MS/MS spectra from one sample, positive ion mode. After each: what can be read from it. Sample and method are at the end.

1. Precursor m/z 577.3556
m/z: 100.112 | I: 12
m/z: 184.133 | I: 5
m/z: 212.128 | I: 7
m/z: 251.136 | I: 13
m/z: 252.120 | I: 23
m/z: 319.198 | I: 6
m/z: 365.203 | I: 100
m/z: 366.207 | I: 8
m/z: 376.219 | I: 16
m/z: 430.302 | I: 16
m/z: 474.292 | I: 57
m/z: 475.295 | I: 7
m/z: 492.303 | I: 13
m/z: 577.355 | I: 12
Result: Ion C28H50N4NaO7+, likely [M+Na]+ of C28H50N4O7; structure open. (p = 0.94). tR 289 s.

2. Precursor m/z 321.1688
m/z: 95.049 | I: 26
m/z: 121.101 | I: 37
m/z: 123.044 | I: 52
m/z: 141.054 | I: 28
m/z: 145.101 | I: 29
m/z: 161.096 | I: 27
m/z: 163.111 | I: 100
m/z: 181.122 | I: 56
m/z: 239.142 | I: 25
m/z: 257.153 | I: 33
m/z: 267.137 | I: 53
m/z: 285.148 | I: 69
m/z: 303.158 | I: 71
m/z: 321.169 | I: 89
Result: Ion C18H25O5+, likely [M+H]+ of C18H24O5; structure open. (p = 0.97). tR 270 s.
Possible structures for C18H24O5 [M+H]+ (probability): CC12CCC3C(CCC4(O)C(O)C(=O)C=CC34O)C1CCC2=O (0.04) | Tricycloalternarene L, CC(CCC(=O)O)C1=CCC2(C)OC3=C(CC12)C(=O)CCC3O (0.03) | Tricycloalternarene a, CC(CCC(=O)O)C1=CCC2(C)OC3=C(CC12)C(=O)C(O)CC3 (0.03) | none of these (0.90)

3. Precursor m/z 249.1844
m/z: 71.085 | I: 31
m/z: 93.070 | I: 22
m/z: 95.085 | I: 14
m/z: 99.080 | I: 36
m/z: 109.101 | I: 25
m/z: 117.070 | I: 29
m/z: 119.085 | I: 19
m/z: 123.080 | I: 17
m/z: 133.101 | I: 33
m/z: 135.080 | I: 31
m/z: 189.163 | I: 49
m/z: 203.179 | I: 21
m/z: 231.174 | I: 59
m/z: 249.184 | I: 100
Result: The ion is C16H25O2+. (p = 1.00). tR 280 s.

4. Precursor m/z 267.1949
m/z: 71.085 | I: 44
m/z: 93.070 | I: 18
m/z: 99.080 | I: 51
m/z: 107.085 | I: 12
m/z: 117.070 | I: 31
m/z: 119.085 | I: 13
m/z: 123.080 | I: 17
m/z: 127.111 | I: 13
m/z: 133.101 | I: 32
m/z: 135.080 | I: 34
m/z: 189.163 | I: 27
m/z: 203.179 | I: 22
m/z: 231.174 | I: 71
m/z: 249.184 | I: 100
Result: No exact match. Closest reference: FA 18:2;O ([M+H]+ 297.2424), shifted by -30.0470 (-C2H6). Ion C16H27O3+, neutral C16H26O3. The scaffold is a hypothesis. tR 279 s.

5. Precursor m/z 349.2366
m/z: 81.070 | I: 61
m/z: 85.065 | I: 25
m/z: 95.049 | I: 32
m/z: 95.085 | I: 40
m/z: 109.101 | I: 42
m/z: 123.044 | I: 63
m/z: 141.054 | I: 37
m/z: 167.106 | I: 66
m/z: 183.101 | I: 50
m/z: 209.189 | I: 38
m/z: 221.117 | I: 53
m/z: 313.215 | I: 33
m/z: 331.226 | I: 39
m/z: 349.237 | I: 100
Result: Ion C21H33O4+, likely [M+H]+ of C21H32O4; structure open. (p = 0.81). tR 291 s.

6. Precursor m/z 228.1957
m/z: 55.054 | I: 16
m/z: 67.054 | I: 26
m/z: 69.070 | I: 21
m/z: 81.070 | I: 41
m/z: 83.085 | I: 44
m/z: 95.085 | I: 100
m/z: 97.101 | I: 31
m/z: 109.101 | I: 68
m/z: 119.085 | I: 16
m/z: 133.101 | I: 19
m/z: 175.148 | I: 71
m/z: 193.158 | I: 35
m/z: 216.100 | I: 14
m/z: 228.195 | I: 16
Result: The ion is C13H26NO2+. Likely class: Fatty Acyls. (p = 1.00). tR 295 s.

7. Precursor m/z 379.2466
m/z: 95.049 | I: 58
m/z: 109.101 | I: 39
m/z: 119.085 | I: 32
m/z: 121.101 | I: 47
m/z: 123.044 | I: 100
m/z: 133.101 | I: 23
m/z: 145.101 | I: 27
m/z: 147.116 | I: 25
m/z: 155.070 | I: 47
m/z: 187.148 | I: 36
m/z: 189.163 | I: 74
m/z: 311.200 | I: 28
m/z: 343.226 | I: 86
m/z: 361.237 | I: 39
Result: The ion is C22H35O5+. Likely class: Prenol lipids. (p = 1.00). tR 286 s.

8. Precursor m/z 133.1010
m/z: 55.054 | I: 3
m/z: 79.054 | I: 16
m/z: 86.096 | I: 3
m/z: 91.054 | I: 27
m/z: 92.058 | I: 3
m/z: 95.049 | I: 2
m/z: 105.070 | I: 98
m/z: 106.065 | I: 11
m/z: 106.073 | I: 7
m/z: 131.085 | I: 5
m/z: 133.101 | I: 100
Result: The ion is C10H13+. (p = 1.00). tR 275 s.

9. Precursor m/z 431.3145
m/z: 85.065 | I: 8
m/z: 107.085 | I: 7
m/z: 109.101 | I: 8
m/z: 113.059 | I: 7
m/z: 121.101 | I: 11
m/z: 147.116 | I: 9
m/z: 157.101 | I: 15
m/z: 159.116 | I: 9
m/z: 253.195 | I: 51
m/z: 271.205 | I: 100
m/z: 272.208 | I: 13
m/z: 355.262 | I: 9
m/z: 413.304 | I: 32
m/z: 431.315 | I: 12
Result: The ion is C27H43O4+. Likely class: Steroids and steroid derivatives. (p = 1.00). tR 279 s.

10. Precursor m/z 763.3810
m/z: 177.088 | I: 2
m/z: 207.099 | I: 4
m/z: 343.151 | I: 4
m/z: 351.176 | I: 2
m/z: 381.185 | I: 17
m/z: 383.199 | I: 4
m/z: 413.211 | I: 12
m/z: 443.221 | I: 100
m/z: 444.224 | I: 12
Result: Unassigned. tR 272 s.

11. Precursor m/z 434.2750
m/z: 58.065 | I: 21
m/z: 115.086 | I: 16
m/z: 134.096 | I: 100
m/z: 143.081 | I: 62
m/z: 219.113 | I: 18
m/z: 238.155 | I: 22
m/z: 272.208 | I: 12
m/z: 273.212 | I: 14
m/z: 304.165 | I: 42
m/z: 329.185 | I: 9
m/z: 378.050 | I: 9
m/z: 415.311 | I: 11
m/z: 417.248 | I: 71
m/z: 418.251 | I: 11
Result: Ion C22H36N5O4+, likely [M+NH4]+ of C22H32N4O4; structure open. Likely class: Carboxylic acids and derivatives. (p = 0.98). tR 278 s.

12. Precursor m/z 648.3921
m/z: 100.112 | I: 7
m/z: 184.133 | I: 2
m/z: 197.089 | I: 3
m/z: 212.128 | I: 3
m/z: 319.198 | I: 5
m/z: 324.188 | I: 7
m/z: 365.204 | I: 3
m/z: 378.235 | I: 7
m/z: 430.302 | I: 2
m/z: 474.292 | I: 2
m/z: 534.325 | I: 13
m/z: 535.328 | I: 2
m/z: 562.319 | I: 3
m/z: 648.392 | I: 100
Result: Ion C31H55N5NaO8+, likely [M+Na]+ of C31H55N5O8; structure open. Likely class: Peptidomimetics. (p = 0.98). tR 276 s.

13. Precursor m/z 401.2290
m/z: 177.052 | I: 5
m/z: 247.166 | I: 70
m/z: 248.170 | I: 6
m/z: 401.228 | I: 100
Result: Ion C22H34NaO5+, likely [M+Na]+ of C22H34O5; structure open. Likely class: Prenol lipids. (p = 1.00). tR 287 s.
Possible structures for C22H34O5 [M+Na]+ (probability): Tricycloalternarene 7b, COC1CCC2=C(CC3C(C(C)CCC(O)C(C)(C)O)=CCC3(C)O2)C1=O (0.09) | Tricycloalternarene 7a, COC1CCC(=O)C2=C1OC1(C)CC=C(C(C)CCC(O)C(C)(C)O)C1C2 (0.07) | none of these (0.84)

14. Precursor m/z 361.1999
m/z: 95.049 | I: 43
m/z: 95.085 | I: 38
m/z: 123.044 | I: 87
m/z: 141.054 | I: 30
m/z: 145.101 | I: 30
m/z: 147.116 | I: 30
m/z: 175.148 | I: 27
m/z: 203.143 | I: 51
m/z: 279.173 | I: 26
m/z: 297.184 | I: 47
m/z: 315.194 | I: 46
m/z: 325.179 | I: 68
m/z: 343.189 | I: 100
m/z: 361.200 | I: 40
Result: The ion is C21H29O5+. Likely class: Prenol lipids. (p = 1.00). tR 280 s.

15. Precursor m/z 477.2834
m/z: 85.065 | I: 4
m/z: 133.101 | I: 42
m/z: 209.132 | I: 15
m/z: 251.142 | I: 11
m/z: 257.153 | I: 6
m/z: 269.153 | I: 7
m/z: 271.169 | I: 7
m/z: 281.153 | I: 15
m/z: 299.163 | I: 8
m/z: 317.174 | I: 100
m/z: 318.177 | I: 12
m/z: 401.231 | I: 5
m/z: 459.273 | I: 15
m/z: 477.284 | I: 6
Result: The ion is C27H41O7+. (p = 0.95). tR 286 s.

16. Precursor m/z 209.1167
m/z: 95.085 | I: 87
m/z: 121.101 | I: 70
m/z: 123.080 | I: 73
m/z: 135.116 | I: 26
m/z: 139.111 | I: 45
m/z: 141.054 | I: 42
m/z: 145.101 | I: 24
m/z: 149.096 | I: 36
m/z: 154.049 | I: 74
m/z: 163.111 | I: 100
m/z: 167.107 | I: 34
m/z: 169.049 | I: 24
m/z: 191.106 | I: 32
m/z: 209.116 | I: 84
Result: The ion is C12H17O3+. (p = 1.00). tR 282 s.

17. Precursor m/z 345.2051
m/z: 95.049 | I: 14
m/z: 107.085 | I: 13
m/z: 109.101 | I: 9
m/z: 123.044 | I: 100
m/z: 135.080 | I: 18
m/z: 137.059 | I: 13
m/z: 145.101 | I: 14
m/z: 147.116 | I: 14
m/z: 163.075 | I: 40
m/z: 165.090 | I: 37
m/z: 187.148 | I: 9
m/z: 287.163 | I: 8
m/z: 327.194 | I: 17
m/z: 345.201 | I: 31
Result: The ion is C21H29O4+. (p = 1.00). tR 297 s.

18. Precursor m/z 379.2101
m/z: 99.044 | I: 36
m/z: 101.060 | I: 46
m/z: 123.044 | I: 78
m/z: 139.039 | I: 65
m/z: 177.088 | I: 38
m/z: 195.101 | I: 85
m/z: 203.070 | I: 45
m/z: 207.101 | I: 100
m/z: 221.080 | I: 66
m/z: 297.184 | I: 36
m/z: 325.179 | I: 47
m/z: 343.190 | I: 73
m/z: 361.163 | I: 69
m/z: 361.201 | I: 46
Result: Ion C21H31O6+, likely [M+H]+ of C21H30O6; structure open. (p = 0.84). tR 277 s.
Possible structures for C21H30O6 [M+H]+ (probability): Bicycloalternarene E, CC(=CCCC1(C)OC2=C(CC1O)C(=O)C(O)CC2)CCC=C(C)C(=O)O (0.05) | Bicycloalternarene F, CC(=CCCC1(C)OC2=C(CC1O)C(=O)CCC2O)CCC=C(C)C(=O)O (0.05) | Bicycloalternarene C, CC(=CCCC(C)(O)C1CC2=C(O1)C(O)CCC2=O)CCC=C(C)C(=O)O (0.04) | Tricycloalterfurene F, CC(=CC1CC2(C)OC3=C(CC2O1)C(=O)C(O)CC3)CCCC(C)C(=O)O (0.04) | none of these (0.82)

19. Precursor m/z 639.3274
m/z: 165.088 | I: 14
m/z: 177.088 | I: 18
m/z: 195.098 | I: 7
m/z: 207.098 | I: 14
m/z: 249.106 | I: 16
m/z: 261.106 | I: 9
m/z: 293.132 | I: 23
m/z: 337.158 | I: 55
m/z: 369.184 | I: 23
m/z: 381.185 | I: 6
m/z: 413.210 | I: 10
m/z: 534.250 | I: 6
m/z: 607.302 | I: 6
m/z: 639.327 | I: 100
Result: No confident match or formula. tR 284 s.

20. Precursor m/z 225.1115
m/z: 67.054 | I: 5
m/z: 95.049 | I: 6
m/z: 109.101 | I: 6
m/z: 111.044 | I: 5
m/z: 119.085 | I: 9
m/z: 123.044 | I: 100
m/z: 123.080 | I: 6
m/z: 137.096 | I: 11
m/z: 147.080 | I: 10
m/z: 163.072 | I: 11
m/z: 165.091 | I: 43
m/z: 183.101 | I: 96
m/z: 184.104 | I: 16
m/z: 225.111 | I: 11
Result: Ion C12H17O4+, likely [M+H]+ of C12H16O4; structure open. (p = 0.97). tR 272 s.

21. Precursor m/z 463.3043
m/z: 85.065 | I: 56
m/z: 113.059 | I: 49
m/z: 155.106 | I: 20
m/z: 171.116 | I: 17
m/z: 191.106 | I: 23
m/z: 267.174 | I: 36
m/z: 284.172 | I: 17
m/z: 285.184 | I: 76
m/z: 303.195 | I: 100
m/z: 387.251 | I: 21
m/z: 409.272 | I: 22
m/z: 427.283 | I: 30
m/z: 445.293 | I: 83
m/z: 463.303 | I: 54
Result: The ion is C27H43O6+. Likely class: Steroids and steroid derivatives. (p = 1.00). tR 273 s.

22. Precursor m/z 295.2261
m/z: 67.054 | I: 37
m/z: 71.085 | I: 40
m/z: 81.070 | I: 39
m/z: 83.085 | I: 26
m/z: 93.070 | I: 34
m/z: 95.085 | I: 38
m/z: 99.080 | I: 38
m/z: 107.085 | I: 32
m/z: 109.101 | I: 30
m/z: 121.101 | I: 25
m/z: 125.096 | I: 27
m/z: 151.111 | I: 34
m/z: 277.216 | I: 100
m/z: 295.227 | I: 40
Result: The ion is C18H31O3+. (p = 1.00). tR 278 s.

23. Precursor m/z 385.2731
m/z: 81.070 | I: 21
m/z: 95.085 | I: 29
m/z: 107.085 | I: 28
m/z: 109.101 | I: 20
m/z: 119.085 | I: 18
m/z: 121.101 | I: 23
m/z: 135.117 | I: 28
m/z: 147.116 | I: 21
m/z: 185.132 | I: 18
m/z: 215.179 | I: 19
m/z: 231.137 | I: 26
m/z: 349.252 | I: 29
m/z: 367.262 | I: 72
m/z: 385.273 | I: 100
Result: The ion is C25H37O3+. (p = 1.00). tR 296 s.

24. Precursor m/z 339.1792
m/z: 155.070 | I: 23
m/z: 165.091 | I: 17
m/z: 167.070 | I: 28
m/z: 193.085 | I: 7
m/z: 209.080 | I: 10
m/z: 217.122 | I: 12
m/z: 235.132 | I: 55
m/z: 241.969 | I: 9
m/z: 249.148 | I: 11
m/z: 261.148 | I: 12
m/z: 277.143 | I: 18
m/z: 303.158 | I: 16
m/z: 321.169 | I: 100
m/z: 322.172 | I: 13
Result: The ion is C18H27O6+. (p = 0.94). tR 275 s.

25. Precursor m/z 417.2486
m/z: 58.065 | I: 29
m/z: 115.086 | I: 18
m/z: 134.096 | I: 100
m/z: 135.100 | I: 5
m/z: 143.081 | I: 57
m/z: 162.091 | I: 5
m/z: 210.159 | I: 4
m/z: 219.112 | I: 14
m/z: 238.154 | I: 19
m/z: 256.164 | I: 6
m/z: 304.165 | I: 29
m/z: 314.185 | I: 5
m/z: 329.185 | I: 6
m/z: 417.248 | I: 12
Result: Ion C22H33N4O4+, likely [M+H]+ of C22H32N4O4; structure open. (p = 1.00). tR 277 s.
Possible structures for C22H32N4O4 [M+H]+ (probability): CC(C)CC1N=C(O)C(C)N(C)C(=O)CN=C(O)C(Cc2ccccc2)N(C)C1=O (0.14) | CC(C)CC1NC(=O)C(Cc2ccccc2)N(C)C(=O)CNC(=O)C(C)N(C)C1=O (in silico) (0.03) | none of these (0.83)

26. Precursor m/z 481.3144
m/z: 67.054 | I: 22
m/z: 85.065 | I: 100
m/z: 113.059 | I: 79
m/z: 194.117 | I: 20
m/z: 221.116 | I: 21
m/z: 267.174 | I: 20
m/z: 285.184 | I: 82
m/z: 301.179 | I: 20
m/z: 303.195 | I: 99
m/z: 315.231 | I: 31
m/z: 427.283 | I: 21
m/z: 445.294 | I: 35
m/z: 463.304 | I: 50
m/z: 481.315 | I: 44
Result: Ion C27H45O7+, likely [M+H]+ of C27H44O7; structure open. Likely class: Steroids and steroid derivatives. (p = 0.92). tR 292 s.

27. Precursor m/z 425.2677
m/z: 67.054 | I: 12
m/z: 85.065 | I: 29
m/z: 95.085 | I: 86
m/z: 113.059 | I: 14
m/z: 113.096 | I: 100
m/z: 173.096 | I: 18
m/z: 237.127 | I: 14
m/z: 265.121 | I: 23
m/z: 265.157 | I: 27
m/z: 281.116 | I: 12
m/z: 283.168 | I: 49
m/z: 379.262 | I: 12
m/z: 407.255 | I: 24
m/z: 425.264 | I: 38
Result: The ion is C27H37O4+. (p = 0.97). tR 276 s.

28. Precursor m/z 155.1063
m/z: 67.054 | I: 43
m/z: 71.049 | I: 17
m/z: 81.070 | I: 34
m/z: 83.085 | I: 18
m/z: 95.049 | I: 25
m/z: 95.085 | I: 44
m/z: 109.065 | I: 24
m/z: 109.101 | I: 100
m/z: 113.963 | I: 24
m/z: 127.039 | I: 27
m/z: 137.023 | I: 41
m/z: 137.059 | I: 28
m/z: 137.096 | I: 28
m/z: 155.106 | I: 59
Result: The ion is C9H15O2+. (p = 1.00). tR 267 s.

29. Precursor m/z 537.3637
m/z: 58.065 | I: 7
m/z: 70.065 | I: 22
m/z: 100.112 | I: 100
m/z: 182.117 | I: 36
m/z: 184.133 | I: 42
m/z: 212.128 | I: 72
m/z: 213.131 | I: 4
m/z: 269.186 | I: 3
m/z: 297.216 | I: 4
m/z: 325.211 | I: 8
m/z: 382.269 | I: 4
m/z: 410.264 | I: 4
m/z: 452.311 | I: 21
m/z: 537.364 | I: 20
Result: Ion C28H49N4O6+, likely [M+H]+ of C28H48N4O6; structure open. (p = 0.93). tR 274 s.

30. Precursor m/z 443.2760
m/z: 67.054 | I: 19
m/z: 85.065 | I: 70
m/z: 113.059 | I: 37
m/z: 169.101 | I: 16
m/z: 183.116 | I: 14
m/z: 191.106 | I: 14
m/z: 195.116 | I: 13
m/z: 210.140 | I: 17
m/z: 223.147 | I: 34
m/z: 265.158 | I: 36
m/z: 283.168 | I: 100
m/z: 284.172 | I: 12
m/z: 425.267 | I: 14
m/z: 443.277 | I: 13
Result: The ion is C27H39O5+. Likely class: Steroids and steroid derivatives. (p = 1.00). tR 288 s.

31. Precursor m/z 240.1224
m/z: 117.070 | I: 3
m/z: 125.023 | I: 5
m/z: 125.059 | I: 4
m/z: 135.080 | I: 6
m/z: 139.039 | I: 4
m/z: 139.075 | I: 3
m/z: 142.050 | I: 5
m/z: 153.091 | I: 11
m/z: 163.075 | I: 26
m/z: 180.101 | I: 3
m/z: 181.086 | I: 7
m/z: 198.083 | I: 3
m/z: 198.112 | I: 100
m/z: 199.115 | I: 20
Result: Ion C12H18NO4+, likely [M+H]+ of C12H17NO4; structure open. (p = 0.96). tR 277 s.

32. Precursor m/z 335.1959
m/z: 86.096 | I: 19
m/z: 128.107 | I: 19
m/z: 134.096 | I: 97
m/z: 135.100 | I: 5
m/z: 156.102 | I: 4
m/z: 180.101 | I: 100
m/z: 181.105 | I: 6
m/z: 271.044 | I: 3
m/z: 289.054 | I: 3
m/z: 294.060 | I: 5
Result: Ion C18H27N2O4+, likely [M+H]+ of C18H26N2O4; structure open. (p = 1.00). tR 266 s.
Possible structures for C18H26N2O4 [M+H]+ (probability): Simplicilliumtide H, CCC(C)C(NC(C)=O)C(=O)N(C)C(Cc1ccccc1)C(=O)O (0.24) | CC(=O)NC(CC(C)C)C(=O)N(C)C(Cc1ccccc1)C(=O)O (in silico) (0.06) | none of these (0.70)

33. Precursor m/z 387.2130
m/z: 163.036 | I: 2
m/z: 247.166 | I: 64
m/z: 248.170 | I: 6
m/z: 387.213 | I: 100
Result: Ion C21H32NaO5+, likely [M+Na]+ of C21H32O5; structure open. (p = 0.98). tR 271 s.
Possible structures for C21H32O5 [M+Na]+ (probability): Talarolutin B, CC1CC(=O)C2=C(O1)OC1(C)CCC3C(C)(C)C(O)CC(O)C3(C)C1C2 (0.22) | Tricycloalternarene 6a, CC(CCC(O)C(C)(C)O)C1=CCC2(C)OC3=C(CC12)C(=O)CCC3O (0.11) | Tricycloalternarene E, CC(CO)CCCC(C)C1=CCC2(C)OC3=C(CC12O)C(=O)C(O)CC3 (0.11) | Tricycloalternarene 6b, CC(CCC(O)C(C)(C)O)C1=CCC2(C)OC3=C(CC12)C(=O)C(O)CC3 (0.08) | none of these (0.48)

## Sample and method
Species: Alternaria
Acquired on: Q Exactive
Material: fungal culture extract
Extract: ethyl acetate
Time: 3 weeks
Method: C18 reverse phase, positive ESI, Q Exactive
Title: Chemical and Genetic Fungal Diversity
Repository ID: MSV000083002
